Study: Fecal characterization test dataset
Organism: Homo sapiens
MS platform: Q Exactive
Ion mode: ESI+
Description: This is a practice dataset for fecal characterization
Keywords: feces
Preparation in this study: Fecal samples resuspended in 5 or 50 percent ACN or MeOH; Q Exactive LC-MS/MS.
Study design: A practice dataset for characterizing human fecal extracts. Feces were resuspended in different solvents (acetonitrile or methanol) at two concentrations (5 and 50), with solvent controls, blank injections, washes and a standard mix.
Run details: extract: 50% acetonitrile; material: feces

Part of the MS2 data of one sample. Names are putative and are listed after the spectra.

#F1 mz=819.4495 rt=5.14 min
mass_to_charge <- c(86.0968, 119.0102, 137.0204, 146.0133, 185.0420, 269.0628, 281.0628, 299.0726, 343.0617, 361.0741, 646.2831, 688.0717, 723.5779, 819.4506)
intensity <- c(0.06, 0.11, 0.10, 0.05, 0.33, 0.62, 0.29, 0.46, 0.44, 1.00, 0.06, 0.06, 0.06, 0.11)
ann <- c(NA, "C5H4NaO2+", "C5H6NaO3+", NA, "C6H10NaO5+", "C10H14NaO7+", "C11H14NaO7+", "C11H16NaO8+", NA, "C12H18NaO11+", NA, NA, NA, "C42H68NaO14+ (precursor)")
#F2 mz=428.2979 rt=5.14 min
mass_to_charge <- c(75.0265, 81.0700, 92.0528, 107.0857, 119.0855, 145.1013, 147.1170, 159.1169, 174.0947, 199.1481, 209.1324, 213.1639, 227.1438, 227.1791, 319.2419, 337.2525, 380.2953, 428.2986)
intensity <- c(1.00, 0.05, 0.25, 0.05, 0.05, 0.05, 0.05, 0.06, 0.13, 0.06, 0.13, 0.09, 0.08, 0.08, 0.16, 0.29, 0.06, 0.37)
ann <- c("C3H7S+", "C6H9+", "C3H10NS+", "C8H11+", "C9H11+", "C11H13+", "C11H15+", "C12H15+", "C8H16NOS+", "C15H19+", "C16H17+", "C16H21+", "C16H19O+", "C17H23+", "C24H31+", "C24H33O+ loss of C3H9NS", "C26H38NO+ loss of CH4S", "C27H42NOS+ (precursor)")
#F3 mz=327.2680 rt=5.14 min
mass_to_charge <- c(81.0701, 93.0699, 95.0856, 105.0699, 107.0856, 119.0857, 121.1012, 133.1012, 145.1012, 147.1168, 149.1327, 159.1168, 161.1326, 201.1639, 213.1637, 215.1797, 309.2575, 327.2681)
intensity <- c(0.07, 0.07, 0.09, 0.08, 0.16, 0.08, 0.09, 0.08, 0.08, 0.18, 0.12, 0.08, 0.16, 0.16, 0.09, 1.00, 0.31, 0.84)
ann <- c("C6H9+", "C7H9+", "C7H11+", "C8H9+", "C8H11+", "C9H11+", "C9H13+", "C10H13+", "C11H13+", "C11H15+", "C11H17+", "C12H15+", "C12H17+", "C15H21+", "C16H21+", "C16H23+", "C23H33+ loss of H2O", "C23H35O+ (precursor)")
#F4 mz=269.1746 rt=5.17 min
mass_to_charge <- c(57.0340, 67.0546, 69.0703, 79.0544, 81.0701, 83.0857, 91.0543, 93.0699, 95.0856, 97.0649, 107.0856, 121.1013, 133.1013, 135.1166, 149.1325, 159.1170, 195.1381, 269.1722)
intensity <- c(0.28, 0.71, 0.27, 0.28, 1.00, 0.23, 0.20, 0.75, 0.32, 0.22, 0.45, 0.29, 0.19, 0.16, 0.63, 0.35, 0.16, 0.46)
ann <- c("C3H5O+", "C5H7+", "C5H9+", "C6H7+", "C6H9+", "C6H11+", "C7H7+", "C7H9+", "C7H11+", "C6H9O+", "C8H11+", "C9H13+", "C10H13+", "C10H15+", "C11H17+", "C12H15+", "C12H19O2+ loss of C3H6O2", "C15H25O4+ (precursor)")
#F5 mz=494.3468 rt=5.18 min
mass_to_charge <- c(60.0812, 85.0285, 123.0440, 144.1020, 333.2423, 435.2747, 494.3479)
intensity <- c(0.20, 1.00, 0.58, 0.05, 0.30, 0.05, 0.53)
ann <- c("C3H10N+", "C4H5O2+", "C7H7O2+", "C7H14NO2+", "C21H33O3+", "C25H39O6+ loss of C3H9N", "C28H48NO6+ (precursor)")
#F6 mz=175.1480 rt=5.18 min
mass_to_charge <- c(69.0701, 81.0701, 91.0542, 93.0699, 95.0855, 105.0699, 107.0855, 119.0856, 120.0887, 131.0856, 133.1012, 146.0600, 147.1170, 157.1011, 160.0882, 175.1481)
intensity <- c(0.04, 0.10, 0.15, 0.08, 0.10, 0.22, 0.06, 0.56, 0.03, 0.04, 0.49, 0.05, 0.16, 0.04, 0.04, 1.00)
ann <- c("C5H9+", "C6H9+ loss of C7H10", "C7H7+ loss of C6H12", "C7H9+ loss of C6H10", "C7H11+ loss of C6H8", "C8H9+ loss of C5H10", "C8H11+ loss of C5H8", "C9H11+ loss of C4H8", NA, "C10H11+ loss of C3H8", "C10H13+ loss of C3H6", NA, "C11H15+ loss of C2H4", NA, NA, "C13H19+ (precursor)")
#F7 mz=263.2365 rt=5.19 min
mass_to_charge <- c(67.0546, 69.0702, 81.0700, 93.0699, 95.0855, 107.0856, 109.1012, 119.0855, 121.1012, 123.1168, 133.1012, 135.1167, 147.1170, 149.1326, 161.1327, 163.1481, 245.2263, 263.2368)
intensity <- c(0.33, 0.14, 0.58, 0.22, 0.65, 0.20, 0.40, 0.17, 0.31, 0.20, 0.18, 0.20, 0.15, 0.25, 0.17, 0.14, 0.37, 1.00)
ann <- c("C5H7+", "C5H9+", "C6H9+", "C7H9+", "C7H11+", "C8H11+", "C8H13+", "C9H11+", "C9H13+", "C9H15+", "C10H13+", "C10H15+", "C11H15+", "C11H17+", "C12H17+", "C12H19+", "C18H29+ loss of H2O", "C18H31O+ (precursor)")
#F8 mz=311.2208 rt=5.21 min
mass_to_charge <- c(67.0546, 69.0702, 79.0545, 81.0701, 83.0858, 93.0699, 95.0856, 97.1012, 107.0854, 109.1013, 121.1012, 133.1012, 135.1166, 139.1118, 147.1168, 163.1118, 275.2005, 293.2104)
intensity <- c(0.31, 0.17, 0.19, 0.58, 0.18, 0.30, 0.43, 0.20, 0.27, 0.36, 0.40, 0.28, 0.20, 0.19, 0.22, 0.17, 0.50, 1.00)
ann <- c("C5H7+", "C5H9+", "C6H7+", "C6H9+", "C6H11+", "C7H9+", "C7H11+", "C7H13+", "C8H11+", "C8H13+", "C9H13+", "C10H13+", "C10H15+", "C9H15O+", "C11H15+", "C11H15O+", "C18H27O2+ loss of 2 H2O", "C18H29O3+ loss of H2O")
#F9 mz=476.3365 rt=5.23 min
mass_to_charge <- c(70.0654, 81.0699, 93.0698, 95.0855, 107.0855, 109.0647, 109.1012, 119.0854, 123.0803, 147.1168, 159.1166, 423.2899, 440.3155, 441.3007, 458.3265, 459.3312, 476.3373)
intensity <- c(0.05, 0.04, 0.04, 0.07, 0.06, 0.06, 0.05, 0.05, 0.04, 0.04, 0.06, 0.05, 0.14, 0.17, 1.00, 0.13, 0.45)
ann <- c(NA, "C6H9+", "C7H9+", "C7H11+", "C8H11+", "C7H9O+", "C8H13+", "C9H11+", "C8H11O+", "C11H15+", "C12H15+", NA, "C28H42NO3+ loss of 2 H2O", NA, "C28H44NO4+ loss of H2O", NA, "C28H46NO5+ (precursor)")
#F10 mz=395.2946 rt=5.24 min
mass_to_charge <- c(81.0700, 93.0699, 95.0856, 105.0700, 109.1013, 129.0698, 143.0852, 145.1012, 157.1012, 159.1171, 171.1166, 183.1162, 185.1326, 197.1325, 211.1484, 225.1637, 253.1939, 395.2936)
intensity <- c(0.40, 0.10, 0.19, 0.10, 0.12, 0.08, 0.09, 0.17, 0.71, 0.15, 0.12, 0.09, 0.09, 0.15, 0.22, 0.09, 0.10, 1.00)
ann <- c("C6H9+", "C7H9+", "C7H11+", "C8H9+", "C8H13+", "C10H9+", "C11H11+", "C11H13+", "C12H13+", "C12H15+", "C13H15+", "C14H15+", "C14H17+", "C15H17+", "C16H19+", "C17H21+", NA, "C27H39O2+ (precursor)")
#F11 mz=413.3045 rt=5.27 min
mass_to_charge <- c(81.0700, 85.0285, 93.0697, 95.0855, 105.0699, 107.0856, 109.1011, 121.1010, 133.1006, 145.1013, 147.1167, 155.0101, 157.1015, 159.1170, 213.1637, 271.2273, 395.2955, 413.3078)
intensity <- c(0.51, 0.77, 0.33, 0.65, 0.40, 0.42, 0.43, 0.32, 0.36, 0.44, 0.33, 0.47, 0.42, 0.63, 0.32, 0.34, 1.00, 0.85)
ann <- c("C6H9+", "C4H5O2+", "C7H9+", "C7H11+", "C8H9+", "C8H11+", "C8H13+", "C9H13+", "C10H13+", "C11H13+", "C11H15+", NA, "C12H13+", "C12H15+", "C16H21+", "C16H31O3+", "C27H39O2+ loss of H2O", "C27H41O3+ (precursor)")
#F12 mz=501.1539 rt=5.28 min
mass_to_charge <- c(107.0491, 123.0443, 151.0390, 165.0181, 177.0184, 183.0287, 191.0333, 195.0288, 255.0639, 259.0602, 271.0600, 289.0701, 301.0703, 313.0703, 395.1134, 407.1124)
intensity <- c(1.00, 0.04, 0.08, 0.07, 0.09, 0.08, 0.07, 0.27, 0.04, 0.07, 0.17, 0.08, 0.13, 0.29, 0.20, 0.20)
ann <- c("C7H7O+", "C7H7O2+", "C8H7O3+", "C8H5O4+", "C9H5O4+", "C8H7O5+", "C10H7O4+", "C9H7O5+", NA, "C14H11O5+", "C15H11O5+", "C15H13O6+", "C16H13O6+", "C17H13O6+", "C22H19O7+", "C23H19O7+ loss of C6H6O")

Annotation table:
F1 (819.4495): C42H68NaO14+; most likely C42H68O14 as [M+Na]+. No structure assigned. Likely class: Prenol lipids.
Structure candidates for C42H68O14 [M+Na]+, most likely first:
Soyasaponin III, CC1(C)CC(O)C2(C)CCC3(C)C(=CCC4C5(C)CCC(OC6OC(C(=O)O)C(O)C(O)C6OC6OC(CO)C(O)C(O)C6O)C(C)(CO)C5CCC43C)C2C1 (47%)
CC1(C)CCC2(CO)C(O)CC3(C)C(=CCC4C5(C)CCC(OC6OC(C(=O)O)C(O)C(O)C6OC6OC(CO)C(O)C(O)C6O)C(C)(C)C5CCC43C)C2C1 (5%)
CC1(C)CCC2(C(=O)O)CCC3(C)C(CCC4C5(C)CCCC(C)(OC6OC(C(=O)O)C(O)C(O)C6OC6OC(CO)C(O)C(O)C6O)C5CCC43C)C2(C)C1 (4%)
not listed (44%)
F2 (428.2979): Ion formula probably C27H42NOS+.
F3 (327.2680): Composition C23H35O+; not identified further. Likely class: Steroids and steroid derivatives.
Structure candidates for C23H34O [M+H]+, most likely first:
C=C1C=CCC23CCC4C(CCC5CC(O)CCC54C)C2CCC13 (7%)
C#CC(C)C1CCC2C3CC=C4CC(O)CCC4(C)C3CCC12C (6%)
CC1CC(O)CC2CCC3=C4CCC5CCCCC5C4=CCC3C12 (3%)
not listed (84%)
F4 (269.1746): Composition C15H25O4+; not identified further.
F5 (494.3468): CAR 21:4;O2, C28H47NO6, [M+H]+; acylcarnitine by its class-specific fragments.
F6 (175.1480): Composition C13H19+; not identified further.
Structure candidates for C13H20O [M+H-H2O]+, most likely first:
2,5,5-trimethyl-1,3,6,7-tetrahydronaphthalen-2-ol, CC1(O)CC=C2C(=CCCC2(C)C)C1 (12%)
CC1=CC2=CC(O)CC(C)(C)C2CC1 (in silico) (3%)
not listed (85%)
F7 (263.2365): Composition C18H31O+; not identified further. Likely class: Fatty Acyls.
F8 (311.2208): Composition C18H31O4+; not identified further.
F9 (476.3365): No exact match. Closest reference: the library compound, COC(=O)CCC(C)C1CCC2C3CC(=O)C4CC(O)CCC4(C)C3CCC12C ([M+H]+ 405.2999), shifted by +71.0371 (+C3H5NO). So [M+H]+ of C28H45NO5. The formula is firmer than the structure.
F10 (395.2946): Composition C27H39O2+; not identified further. Likely class: Steroids and steroid derivatives.
F11 (413.3045): Composition C27H41O3+; not identified further. Likely class: Steroids and steroid derivatives.
F12 (501.1539): C29H25O8+; most likely C29H24O8 as [M+H]+. No structure assigned. Likely class: Diarylheptanoids.
Structure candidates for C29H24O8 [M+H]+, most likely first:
gericudranin D, O=C1c2c(O)c(Cc3ccc(O)cc3)c(O)c(Cc3ccc(O)cc3)c2OC(c2ccc(O)cc2)C1O (13%)
not listed (87%)
